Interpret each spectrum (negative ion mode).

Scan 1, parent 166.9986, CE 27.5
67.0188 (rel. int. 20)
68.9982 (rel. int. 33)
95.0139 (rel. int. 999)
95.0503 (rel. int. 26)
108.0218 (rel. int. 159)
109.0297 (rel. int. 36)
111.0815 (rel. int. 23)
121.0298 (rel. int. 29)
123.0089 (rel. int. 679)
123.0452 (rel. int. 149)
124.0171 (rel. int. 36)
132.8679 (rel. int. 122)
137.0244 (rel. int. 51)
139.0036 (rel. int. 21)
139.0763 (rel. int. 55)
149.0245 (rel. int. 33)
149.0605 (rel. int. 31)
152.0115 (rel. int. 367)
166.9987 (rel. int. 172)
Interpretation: Ion C7H3O5-, likely [M-H]- of C7H4O5; structure open.
Fragment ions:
- 166.9987 C7H3O5- (precursor)
- 95.0139 C5H3O2-
Structure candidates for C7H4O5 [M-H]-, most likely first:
- 0.10 O=C(O)C1=CC(=O)C(=O)C(O)=C1
- 0.05 O=C(O)C1=CC(=O)C(O)=CC1=O (in silico)
- 0.04 3-(2,5-dioxofuran-3-yl)prop-2-enoic acid, O=C(O)C=CC1=CC(=O)OC1=O
- 0.03 O=C(O)C1=CC(=O)C2OC2C1=O (in silico)
- 0.78 not listed

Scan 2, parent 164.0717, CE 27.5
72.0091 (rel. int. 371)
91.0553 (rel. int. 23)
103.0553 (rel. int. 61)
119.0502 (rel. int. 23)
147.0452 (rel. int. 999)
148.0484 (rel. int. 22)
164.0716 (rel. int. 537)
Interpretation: Best structure, with high confidence: Phenylalanine, NC(Cc1ccccc1)C(=O)O (C9H11NO2, [M-H]-). Class: Carboxylic acids and derivatives.
Fragment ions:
- 164.0716 C9H10NO2- (precursor)
- 147.0452 C9H7O2-
- 103.0553 C8H7-
- 72.0091 C2H2NO2-
Structure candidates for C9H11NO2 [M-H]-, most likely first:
- 0.97 Phenylalanine, NC(Cc1ccccc1)C(=O)O
- 0.03 not listed

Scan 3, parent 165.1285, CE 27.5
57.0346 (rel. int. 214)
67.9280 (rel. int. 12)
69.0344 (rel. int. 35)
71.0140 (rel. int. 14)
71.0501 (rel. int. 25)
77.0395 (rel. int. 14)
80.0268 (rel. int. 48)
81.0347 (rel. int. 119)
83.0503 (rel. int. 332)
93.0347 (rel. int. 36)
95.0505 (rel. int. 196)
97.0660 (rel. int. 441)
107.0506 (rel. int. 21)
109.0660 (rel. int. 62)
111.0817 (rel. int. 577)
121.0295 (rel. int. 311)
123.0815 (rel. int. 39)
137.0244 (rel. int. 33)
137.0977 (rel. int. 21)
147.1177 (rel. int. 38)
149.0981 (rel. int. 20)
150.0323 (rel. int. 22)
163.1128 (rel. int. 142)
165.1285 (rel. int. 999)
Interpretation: Ion C11H17O-, likely [M-H]- of C11H18O; structure open.
Fragment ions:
- 165.1285 C11H17O- (precursor)
- 147.1177 C11H15-
- 123.0815 C8H11O-
- 111.0817 C7H11O-
- 109.0660 C7H9O-
- 97.0660 C6H9O-
- 95.0505 C6H7O-
- 93.0347 C6H5O-
- 83.0503 C5H7O-
- 81.0347 C5H5O-
- 71.0501 C4H7O-
- 69.0344 C4H5O-
- 57.0346 C3H5O-

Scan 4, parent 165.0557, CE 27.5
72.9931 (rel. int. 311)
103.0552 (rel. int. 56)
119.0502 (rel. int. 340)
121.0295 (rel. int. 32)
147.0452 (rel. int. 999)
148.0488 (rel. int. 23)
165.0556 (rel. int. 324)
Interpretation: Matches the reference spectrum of 3-phenyllactic acid. Formula C9H10O3, ion [M-H]-, structure OC(Cc1ccccc1)C(=O)O. The isomer Tropic acid (O=C(O)C(CO)c1ccccc1) fits about as well. Belongs to Phenylpropanoic acids.
Fragment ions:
- 165.0556 C9H9O3- (precursor)
- 147.0452 C9H7O2-
- 119.0502 C8H7O-
- 103.0552 C8H7-
- 72.9931 C2HO3-

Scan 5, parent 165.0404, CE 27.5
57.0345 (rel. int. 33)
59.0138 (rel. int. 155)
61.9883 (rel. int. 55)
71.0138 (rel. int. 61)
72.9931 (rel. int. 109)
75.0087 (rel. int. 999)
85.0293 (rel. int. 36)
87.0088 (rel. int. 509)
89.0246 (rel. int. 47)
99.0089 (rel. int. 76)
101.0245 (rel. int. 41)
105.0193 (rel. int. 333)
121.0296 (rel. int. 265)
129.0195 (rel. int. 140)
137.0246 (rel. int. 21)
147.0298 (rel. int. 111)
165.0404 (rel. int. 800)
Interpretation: Ion formula C5H9O6-; adduct and structure open. Class: Organooxygen compounds.
Fragment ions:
- 165.0404 C5H9O6- (precursor)
- 147.0298 C5H7O5-
- 129.0195 C5H5O4-
- 105.0193 C3H5O4-
- 101.0245 C4H5O3-
- 99.0089 C4H3O3-
- 89.0246 C3H5O3-
- 87.0088 C3H3O3-
- 75.0087 C2H3O3-
- 72.9931 C2HO3-
- 71.0138 C3H3O2-
- 59.0138 C2H3O2-

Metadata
Species named by the depositors: Boehmeria nivea
MS platform: Q Exactive
Project: Reference metabolome of Boehmeria nivea, several tissues, redundant spectra removed
